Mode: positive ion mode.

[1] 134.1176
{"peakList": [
  {"mz": 72.0807, "intensity": 38, "label": "C4H10N+ loss of C2H6O2"},
  {"mz": 116.1070, "intensity": 100, "label": "C6H14NO+ loss of H2O"},
  {"mz": 120.0238, "intensity": 5},
  {"mz": 126.0437, "intensity": 11}
]}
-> Likely formula C6H15NO2 ([M+H]+, ion C6H16NO2+). Retention time: 112 s.

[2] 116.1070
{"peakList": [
  {"mz": 72.0807, "intensity": 4},
  {"mz": 98.0964, "intensity": 100, "label": "C6H12N+ loss of H2O"}
]}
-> Ion formula C6H14NO+; adduct and structure open. Retention time: 133 s.

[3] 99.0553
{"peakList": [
  {"mz": 53.9138, "intensity": 4},
  {"mz": 71.0491, "intensity": 22},
  {"mz": 72.0443, "intensity": 69, "label": "C3H6NO+ loss of HCN"},
  {"mz": 80.9927, "intensity": 14},
  {"mz": 81.0446, "intensity": 100, "label": "C4H5N2+ loss of H2O"},
  {"mz": 81.0698, "intensity": 24},
  {"mz": 81.1101, "intensity": 4},
  {"mz": 82.0287, "intensity": 11, "label": "C4H4NO+ loss of NH3"}
]}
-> Likely formula C4H6N2O ([M+H]+, ion C4H7N2O+). Retention time: 136 s.
Structure candidates for C4H6N2O [M+H]+, most likely first: 1H-imidazol-5-ylmethanol, OCc1cnc[nH]1, p=0.20; 4,5-dihydropyrimidin-5-ol, OC1C=NC=NC1, p=0.09; N-(cyanomethyl)acetamide, CC(=O)NCC#N, p=0.03; none of these, p=0.68

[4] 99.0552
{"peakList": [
  {"mz": 67.0676, "intensity": 3},
  {"mz": 71.0491, "intensity": 22},
  {"mz": 71.0608, "intensity": 5, "label": "C3H7N2+ loss of CO"},
  {"mz": 72.0443, "intensity": 81, "label": "C3H6NO+ loss of HCN"},
  {"mz": 75.0097, "intensity": 4},
  {"mz": 81.0446, "intensity": 100, "label": "C4H5N2+ loss of H2O"},
  {"mz": 81.0698, "intensity": 22},
  {"mz": 82.0287, "intensity": 10, "label": "C4H4NO+ loss of NH3"}
]}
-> Likely formula C4H6N2O ([M+H]+, ion C4H7N2O+). Retention time: 170 s.
Structure candidates for C4H6N2O [M+H]+, most likely first: 1H-imidazol-5-ylmethanol, OCc1cnc[nH]1, p=0.20; 4,5-dihydropyrimidin-5-ol, OC1C=NC=NC1, p=0.09; N-(cyanomethyl)acetamide, CC(=O)NCC#N, p=0.03; none of these, p=0.68

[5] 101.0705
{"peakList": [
  {"mz": 55.0543, "intensity": 14},
  {"mz": 59.0604, "intensity": 24, "label": "C2H7N2+ loss of C2H2O"},
  {"mz": 60.0444, "intensity": 53, "label": "C2H6NO+ loss of C2H3N"},
  {"mz": 68.0494, "intensity": 3},
  {"mz": 74.0601, "intensity": 5, "label": "C3H8NO+ loss of HCN"},
  {"mz": 83.0491, "intensity": 23},
  {"mz": 83.0603, "intensity": 100, "label": "C4H7N2+ loss of H2O"}
]}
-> Tentative composition C4H9N2O+. Retention time: 206 s.

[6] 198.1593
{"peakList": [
  {"mz": 111.0916, "intensity": 18, "label": "C6H11N2+ loss of C4H9NO"},
  {"mz": 154.1340, "intensity": 14, "label": "C8H16N3+ loss of C2H4O"},
  {"mz": 169.9299, "intensity": 4},
  {"mz": 180.1496, "intensity": 100, "label": "C10H18N3+ loss of H2O"}
]}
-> Ion formula C10H20N3O+; adduct and structure open. Retention time: 302 s.

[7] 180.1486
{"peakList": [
  {"mz": 109.0761, "intensity": 5, "label": "C6H9N2+ loss of C4H9N"},
  {"mz": 122.0964, "intensity": 8, "label": "C8H12N+ loss of C2H6N2"},
  {"mz": 137.1074, "intensity": 100, "label": "C8H13N2+ loss of C2H5N"},
  {"mz": 139.1229, "intensity": 15, "label": "C8H15N2+ loss of C2H3N"},
  {"mz": 163.1230, "intensity": 81, "label": "C10H15N2+ loss of NH3"},
  {"mz": 180.1496, "intensity": 37, "label": "C10H18N3+ (precursor)"}
]}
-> Ion formula C10H18N3+; adduct and structure open. Retention time: 305 s.

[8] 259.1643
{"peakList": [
  {"mz": 114.0915, "intensity": 17, "label": "C6H12NO+"},
  {"mz": 128.0708, "intensity": 8, "label": "C6H10NO2+"},
  {"mz": 224.1284, "intensity": 4, "label": "C12H18NO3+ loss of H2O + NH3"},
  {"mz": 241.1550, "intensity": 13, "label": "C12H21N2O3+ loss of H2O"},
  {"mz": 242.1389, "intensity": 100, "label": "C12H20NO4+ loss of NH3"}
]}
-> Likely formula C12H22N2O4 ([M+H]+, ion C12H23N2O4+). Retention time: 361 s.
Structure candidates for C12H22N2O4 [M+H]+, most likely first: NC(=O)CCCCC(=O)NCCCCCC(=O)O (in silico), p=0.12; none of these, p=0.88

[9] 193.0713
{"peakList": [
  {"mz": 150.0663, "intensity": 35, "label": "C7H8N3O+ loss of HNCO"},
  {"mz": 165.0773, "intensity": 15, "label": "C7H9N4O+ loss of CO"},
  {"mz": 166.0613, "intensity": 20, "label": "C7H8N3O2+ loss of HCN"},
  {"mz": 176.0456, "intensity": 100, "label": "C8H6N3O2+ loss of NH3"}
]}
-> Likely formula C8H8N4O2 ([M+H]+, ion C8H9N4O2+). Retention time: 385 s.

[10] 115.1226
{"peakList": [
  {"mz": 58.9259, "intensity": 6},
  {"mz": 70.0651, "intensity": 37, "label": "C4H8N+ loss of C2H7N"},
  {"mz": 72.0808, "intensity": 66, "label": "C4H10N+ loss of C2H5N"},
  {"mz": 83.8966, "intensity": 7},
  {"mz": 95.9913, "intensity": 6},
  {"mz": 98.0602, "intensity": 10},
  {"mz": 98.0965, "intensity": 100, "label": "C6H12N+ loss of NH3"},
  {"mz": 113.0776, "intensity": 7}
]}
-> Ion formula C6H15N2+; adduct and structure open. Retention time: 388 s.

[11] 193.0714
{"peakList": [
  {"mz": 150.0664, "intensity": 30, "label": "C7H8N3O+ loss of HNCO"},
  {"mz": 165.0773, "intensity": 12, "label": "C7H9N4O+ loss of CO"},
  {"mz": 166.0613, "intensity": 36, "label": "C7H8N3O2+ loss of HCN"},
  {"mz": 176.0456, "intensity": 100, "label": "C8H6N3O2+ loss of NH3"}
]}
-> Likely formula C8H8N4O2 ([M+H]+, ion C8H9N4O2+). Retention time: 420 s.

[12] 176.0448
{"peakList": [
  {"mz": 105.0448, "intensity": 9, "label": "C6H5N2+ loss of C2HNO2"},
  {"mz": 106.0288, "intensity": 27, "label": "C6H4NO+ loss of C2H2N2O"},
  {"mz": 120.0558, "intensity": 15, "label": "C6H6N3+ loss of C2O2"},
  {"mz": 121.0398, "intensity": 13, "label": "C6H5N2O+ loss of C2HNO"},
  {"mz": 131.0242, "intensity": 8},
  {"mz": 133.0398, "intensity": 98, "label": "C7H5N2O+ loss of HNCO"},
  {"mz": 148.0507, "intensity": 100, "label": "C7H6N3O+ loss of CO"},
  {"mz": 149.0347, "intensity": 11, "label": "C7H5N2O2+ loss of HCN"},
  {"mz": 159.0192, "intensity": 8},
  {"mz": 176.0454, "intensity": 4, "label": "C8H6N3O2+ (precursor)"}
]}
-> Likely formula C8H5N3O2 ([M+H]+, ion C8H6N3O2+). Retention time: 432 s.
Structure candidates for C8H5N3O2 [M+H]+, most likely first: Nocarsin A, O=c1[nH]c(=O)n2ccc3ccn1c32, p=0.11; none of these, p=0.89

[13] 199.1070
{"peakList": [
  {"mz": 86.0600, "intensity": 27, "label": "C4H8NO+"},
  {"mz": 112.0758, "intensity": 47, "label": "C6H10NO+ loss of C3H5NO2"},
  {"mz": 114.0549, "intensity": 4},
  {"mz": 120.0809, "intensity": 5, "label": "C8H10N+ loss of CH5NO3"},
  {"mz": 138.0914, "intensity": 5, "label": "C8H12NO+ loss of CH3NO2"},
  {"mz": 155.1180, "intensity": 100, "label": "C8H15N2O+ loss of CO2"},
  {"mz": 157.0973, "intensity": 29, "label": "C7H13N2O2+ loss of C2H2O"},
  {"mz": 172.0382, "intensity": 3},
  {"mz": 181.0973, "intensity": 20, "label": "C9H13N2O2+ loss of H2O"}
]}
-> Level 4: C9H14N2O3 | [M+H]+. Retention time: 438 s.

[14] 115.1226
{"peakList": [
  {"mz": 70.0650, "intensity": 9, "label": "C4H8N+ loss of C2H7N"},
  {"mz": 72.0808, "intensity": 56, "label": "C4H10N+ loss of C2H5N"},
  {"mz": 85.0013, "intensity": 8},
  {"mz": 90.0631, "intensity": 6},
  {"mz": 92.0276, "intensity": 6},
  {"mz": 98.0602, "intensity": 14},
  {"mz": 98.0965, "intensity": 100, "label": "C6H12N+ loss of NH3"},
  {"mz": 99.0671, "intensity": 6},
  {"mz": 101.0741, "intensity": 6},
  {"mz": 106.8996, "intensity": 6}
]}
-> Ion formula C6H15N2+; adduct and structure open. Retention time: 452 s.

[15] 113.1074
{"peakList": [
  {"mz": 57.0210, "intensity": 26},
  {"mz": 74.8988, "intensity": 18},
  {"mz": 85.1053, "intensity": 15},
  {"mz": 96.0808, "intensity": 100, "label": "C6H10N+ loss of NH3"},
  {"mz": 98.8766, "intensity": 17}
]}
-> Likely formula C6H12N2 ([M+H]+, ion C6H13N2+). Retention time: 457 s.

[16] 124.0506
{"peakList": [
  {"mz": 96.0556, "intensity": 34, "label": "C4H6N3+ loss of CO"},
  {"mz": 106.0400, "intensity": 11, "label": "C5H4N3+ loss of H2O"},
  {"mz": 107.0240, "intensity": 100, "label": "C5H3N2O+ loss of NH3"},
  {"mz": 120.0236, "intensity": 10}
]}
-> Likely formula C5H5N3O ([M+H]+, ion C5H6N3O+). Retention time: 477 s.
Structure candidates for C5H5N3O [M+H]+, most likely first: Pyrazinamide, NC(=O)c1cnccn1, p=0.20; 6-amino-2-iminopyridin-3-one, N=C1N=C(N)C=CC1=O, p=0.16; 2-amino-5-methylidenepyrimidin-4-one, C=C1C=NC(N)=NC1=O, p=0.03; none of these, p=0.61

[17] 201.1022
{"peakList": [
  {"mz": 108.0444, "intensity": 54, "label": "C6H6NO+ (*Oc1ccc(N)cc1)"},
  {"mz": 120.0236, "intensity": 6},
  {"mz": 184.0757, "intensity": 5, "label": "C12H10NO+ loss of NH3"},
  {"mz": 201.1023, "intensity": 100, "label": "C12H13N2O+ (precursor)"}
]}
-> [M+H]+ of C12H12N2O: 4,4`-Oxydianiline, Nc1ccc(Oc2ccc(N)cc2)cc1. Retention time: 491 s.
Structure candidates for C12H12N2O [M+H]+, most likely first: 4,4`-Oxydianiline, Nc1ccc(Oc2ccc(N)cc2)cc1, p=0.95; none of these, p=0.05

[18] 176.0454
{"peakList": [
  {"mz": 106.0287, "intensity": 4},
  {"mz": 120.0236, "intensity": 8},
  {"mz": 120.0556, "intensity": 11, "label": "C6H6N3+ loss of C2O2"},
  {"mz": 133.0396, "intensity": 100, "label": "C7H5N2O+ loss of HNCO"},
  {"mz": 148.0506, "intensity": 26, "label": "C7H6N3O+ loss of CO"},
  {"mz": 159.0189, "intensity": 5},
  {"mz": 176.0454, "intensity": 8, "label": "C8H6N3O2+ (precursor)"}
]}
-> Likely formula C8H5N3O2 ([M+H]+, ion C8H6N3O2+). Retention time: 506 s.
Structure candidates for C8H5N3O2 [M+H]+, most likely first: Nocarsin A, O=c1[nH]c(=O)n2ccc3ccn1c32, p=0.11; none of these, p=0.89

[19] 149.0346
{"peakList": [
  {"mz": 78.0338, "intensity": 14, "label": "C5H4N+ loss of C2HNO2"},
  {"mz": 93.0445, "intensity": 4},
  {"mz": 93.0699, "intensity": 3},
  {"mz": 105.0448, "intensity": 9, "label": "C6H5N2+ loss of CO2"},
  {"mz": 106.0287, "intensity": 40, "label": "C6H4NO+ loss of HNCO"},
  {"mz": 120.0236, "intensity": 72},
  {"mz": 120.0558, "intensity": 9},
  {"mz": 121.0397, "intensity": 100, "label": "C6H5N2O+ loss of CO"},
  {"mz": 121.1014, "intensity": 5},
  {"mz": 130.0500, "intensity": 6},
  {"mz": 130.9659, "intensity": 3},
  {"mz": 131.0240, "intensity": 17},
  {"mz": 131.0492, "intensity": 10},
  {"mz": 133.0134, "intensity": 8},
  {"mz": 138.0340, "intensity": 7},
  {"mz": 149.0346, "intensity": 11, "label": "C7H5N2O2+ (precursor)"}
]}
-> Likely formula C7H4N2O2 ([M+H]+, ion C7H5N2O2+). Retention time: 545 s.
Structure candidates for C7H4N2O2 [M+H]+, most likely first: cyclopenta[d]pyrimidine-2,4-dione, O=C1N=C2C=CC=C2C(=O)N1, p=0.08; pyrrolo[3,2-c]pyridine-4,6-dione, O=C1C=C2N=CC=C2C(=O)N1, p=0.07; none of these, p=0.85

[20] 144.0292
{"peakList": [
  {"mz": 55.0179, "intensity": 3},
  {"mz": 60.0444, "intensity": 7, "label": "C2H6NO+ loss of C3O3"},
  {"mz": 71.0127, "intensity": 29, "label": "C3H3O2+ loss of C2H3NO2"},
  {"mz": 73.0283, "intensity": 4},
  {"mz": 88.0393, "intensity": 65, "label": "C3H6NO2+ loss of C2O2"},
  {"mz": 98.0236, "intensity": 3},
  {"mz": 99.9692, "intensity": 4},
  {"mz": 101.0233, "intensity": 98, "label": "C4H5O3+ loss of HNCO"},
  {"mz": 116.0342, "intensity": 100, "label": "C4H6NO3+ loss of CO"},
  {"mz": 119.9508, "intensity": 3},
  {"mz": 120.0236, "intensity": 55},
  {"mz": 126.0186, "intensity": 26, "label": "C5H4NO3+ loss of H2O"},
  {"mz": 126.0549, "intensity": 4},
  {"mz": 126.0913, "intensity": 6},
  {"mz": 127.0027, "intensity": 15, "label": "C5H3O4+ loss of NH3"},
  {"mz": 138.0342, "intensity": 5}
]}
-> Likely formula C5H5NO4 ([M+H]+, ion C5H6NO4+). Retention time: 546 s.

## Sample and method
Source given for the study: environmental samples
Mass spectrometer: LTQ Orbitrap Velos Pro
This injection: material: stream water; health: hydraulic fracturing impacted; time: day 14; microcosm type: abiotic; setting: Laurel stream; treatment: DBNPA biocide
Title: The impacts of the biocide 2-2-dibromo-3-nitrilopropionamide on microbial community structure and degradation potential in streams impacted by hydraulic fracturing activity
